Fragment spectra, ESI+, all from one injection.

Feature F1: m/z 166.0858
mz = 103.053 rel = 5 ann = C8H7+ loss of CH5NO2
mz = 119.049 rel = 4 ann = C8H7O+ loss of CH5NO
mz = 120.080 rel = 100 ann = C8H10N+ loss of CH2O2
mz = 121.084 rel = 10
mz = 123.044 rel = 16 ann = C7H7O2+ loss of C2H5N
mz = 147.043 rel = 5
mz = 149.059 rel = 4
mz = 166.086 rel = 58 ann = C9H12NO2+ (precursor)
-> Composition C9H12NO2+; not identified further. RT 33 s.

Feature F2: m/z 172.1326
mz = 118.838 rel = 8
mz = 126.091 rel = 100 ann = C7H12NO+ loss of C2H6O
mz = 127.092 rel = 8
mz = 130.057 rel = 7
mz = 131.931 rel = 9
mz = 132.001 rel = 6
mz = 134.944 rel = 7
mz = 154.087 rel = 38
mz = 159.031 rel = 6
mz = 172.132 rel = 37 ann = C9H18NO2+ (precursor)
-> Likely formula C9H17NO2 ([M+H]+, ion C9H18NO2+). RT 102 s.

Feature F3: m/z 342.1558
mz = 110.071 rel = 43 ann = C5H8N3+
mz = 117.055 rel = 3
mz = 138.069 rel = 5
mz = 159.089 rel = 4
mz = 205.096 rel = 6 ann = C11H13N2O2+ loss of C6H7N3O
mz = 234.106 rel = 3
mz = 261.046 rel = 3
mz = 296.152 rel = 4
mz = 324.145 rel = 12 ann = C17H18N5O2+ loss of H2O
mz = 342.156 rel = 100 ann = C17H20N5O3+ (precursor)
-> Composition C17H20N5O3+; not identified further. Class: Carboxylic acids and derivatives. RT 87 s.

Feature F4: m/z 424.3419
mz = 85.028 rel = 27 ann = C4H5O2+
mz = 85.098 rel = 1
mz = 86.029 rel = 2
mz = 97.099 rel = 3
mz = 109.100 rel = 1 ann = C8H13+
mz = 123.115 rel = 1 ann = C9H15+
mz = 144.101 rel = 5 ann = C7H14NO2+
mz = 263.240 rel = 1
mz = 365.269 rel = 1 ann = C22H37O4+ loss of C3H9N
mz = 424.342 rel = 100 ann = C25H46NO4+ (precursor)
-> Fragments are those of a acylcarnitine. Mass fits CAR 18:2, C25H45NO4, as [M+H]+. RT 442 s.

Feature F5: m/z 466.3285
mz = 155.010 rel = 3 ann = C3H8O5P+
mz = 184.075 rel = 2
mz = 198.054 rel = 2
mz = 294.315 rel = 40 ann = C20H40N+ loss of C3H9O6P
mz = 295.321 rel = 9
mz = 312.325 rel = 13 ann = C20H42NO+ loss of C3H7O5P
mz = 392.289 rel = 3 ann = C20H43NO4P+ loss of C3H6O2
mz = 423.292 rel = 3
mz = 448.318 rel = 6 ann = C23H47NO5P+ loss of H2O
mz = 466.330 rel = 100 ann = C23H49NO6P+ (precursor)
-> C23H48NO6P, [M+H]+: LPE O-18:1 or an isomer (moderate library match). Compound class: ether lysophosphatidylethanolamine. RT 502 s.

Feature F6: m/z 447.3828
mz = 135.080 rel = 42 ann = C9H11O+
mz = 137.094 rel = 5
mz = 139.073 rel = 7
mz = 163.075 rel = 26 ann = C10H11O2+
mz = 165.091 rel = 100 ann = C10H13O2+
mz = 166.094 rel = 12
mz = 205.122 rel = 9 ann = C13H17O2+
mz = 429.372 rel = 40 ann = C29H49O2+ loss of H2O
mz = 430.377 rel = 18
mz = 447.382 rel = 93 ann = C29H51O3+ (precursor)
-> Composition C29H51O3+; not identified further. Class: Prenol lipids. RT 785 s.

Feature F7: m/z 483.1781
mz = 89.059 rel = 9
mz = 117.093 rel = 9
mz = 225.895 rel = 10
mz = 245.100 rel = 9 ann = C11H17O6+
mz = 250.075 rel = 9
mz = 251.130 rel = 12
mz = 253.084 rel = 100 ann = C16H13O3+
mz = 288.120 rel = 10
mz = 359.161 rel = 11
mz = 365.029 rel = 9
-> Likely formula C14H14O3 ([2M+Na]+, ion C28H28NaO6+). Class: Naphthalenes. This ion alone may not settle the call. RT 303 s.

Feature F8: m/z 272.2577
mz = 85.099 rel = 8
mz = 88.077 rel = 9
mz = 95.015 rel = 9
mz = 205.042 rel = 11
mz = 210.021 rel = 8
mz = 231.127 rel = 9
mz = 250.013 rel = 8
mz = 254.247 rel = 100 ann = C16H32NO+ loss of H2O
mz = 255.252 rel = 21
mz = 272.258 rel = 82 ann = C16H34NO2+ (precursor)
-> Composition C16H34NO2+; not identified further. RT 333 s.

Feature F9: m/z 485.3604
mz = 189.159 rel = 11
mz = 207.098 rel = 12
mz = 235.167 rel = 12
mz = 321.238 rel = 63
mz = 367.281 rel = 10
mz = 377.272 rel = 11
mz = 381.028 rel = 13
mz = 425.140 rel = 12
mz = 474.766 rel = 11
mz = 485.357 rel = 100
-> No annotation. RT 597 s.

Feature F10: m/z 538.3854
mz = 104.104 rel = 14
mz = 116.072 rel = 7
mz = 123.102 rel = 5
mz = 124.998 rel = 6
mz = 184.073 rel = 100 ann = C5H15NO4P+
mz = 340.324 rel = 11
mz = 473.136 rel = 5
mz = 516.514 rel = 5
mz = 520.384 rel = 7
mz = 538.389 rel = 46 ann = C27H57NO7P+ (precursor)
-> Likely formula C27H56NO7P ([M+H]+, ion C27H57NO7P+). RT 510 s.

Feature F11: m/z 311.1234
mz = 84.042 rel = 9
mz = 119.052 rel = 5
mz = 123.043 rel = 16 ann = C7H7O2+ loss of C7H12N2O4
mz = 136.075 rel = 37 ann = C8H10NO+ tyrosine immonium
mz = 137.077 rel = 6
mz = 165.055 rel = 41
mz = 182.081 rel = 100 ann = C9H12NO3+ loss of C5H7NO3
mz = 183.082 rel = 9
mz = 294.099 rel = 11
mz = 311.124 rel = 81 ann = C14H19N2O6+ (precursor)
-> Neutral formula C14H18N2O6 ([M+H]+); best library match Glutamyltyrosine, SMILES c1cc(O)ccc1CC(NC(=O)CCC(N)C(=O)O)C(=O)O. Belongs to Organic acids and derivatives / Carboxylic acids and derivatives. RT 90 s.

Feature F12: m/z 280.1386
mz = 118.086 rel = 10 ann = C5H12NO2+ loss of C6H10O5
mz = 130.085 rel = 8 ann = C6H12NO2+ loss of C5H10O5
mz = 150.058 rel = 10
mz = 198.112 rel = 8 ann = C10H16NO3+ loss of CH6O4
mz = 216.121 rel = 44 ann = C10H18NO4+ loss of CH2O2 + H2O
mz = 234.132 rel = 9 ann = C10H20NO5+ loss of CH2O2
mz = 244.115 rel = 24
mz = 262.128 rel = 100 ann = C11H20NO6+ loss of H2O
mz = 263.130 rel = 15
mz = 280.140 rel = 18 ann = C11H22NO7+ (precursor)
-> Likely formula C11H21NO7 ([M+H]+, ion C11H22NO7+). RT 20 s.
Structure candidates for C11H21NO7 [M+H]+, most likely first: N-(1-Deoxy-1-fructosyl)valine, CC(C)C(NCC1(O)OC(CO)C(O)C1O)C(=O)O 15%; CC(C)C(NCC(=O)C(O)C(O)C(O)CO)C(=O)O 8%; N-(1-deoxy-fructopyranos-1-yl)-valine betaine, CC(C)C(NCC1(O)OCC(O)C(O)C1O)C(=O)O 7%; other 70%

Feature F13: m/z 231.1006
mz = 152.058 rel = 2
mz = 153.068 rel = 5
mz = 154.077 rel = 7
mz = 155.085 rel = 4
mz = 170.072 rel = 16 ann = C12H10O+•
mz = 171.075 rel = 2
mz = 185.096 rel = 100 ann = C13H13O+ loss of CH2O2
mz = 186.099 rel = 16
mz = 231.101 rel = 28 ann = C14H15O3+ (precursor)
-> Likely formula C14H14O3 ([M+H]+, ion C14H15O3+). Class: Naphthalenes. RT 300 s.

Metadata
Source: Homo sapiens
Instrument: maXis 4G
Preparation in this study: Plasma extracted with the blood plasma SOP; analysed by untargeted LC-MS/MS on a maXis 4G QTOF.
Clinical group: liver cirrhosis
Material: blood plasma
Title: Nobel twin study blood plasma
Repository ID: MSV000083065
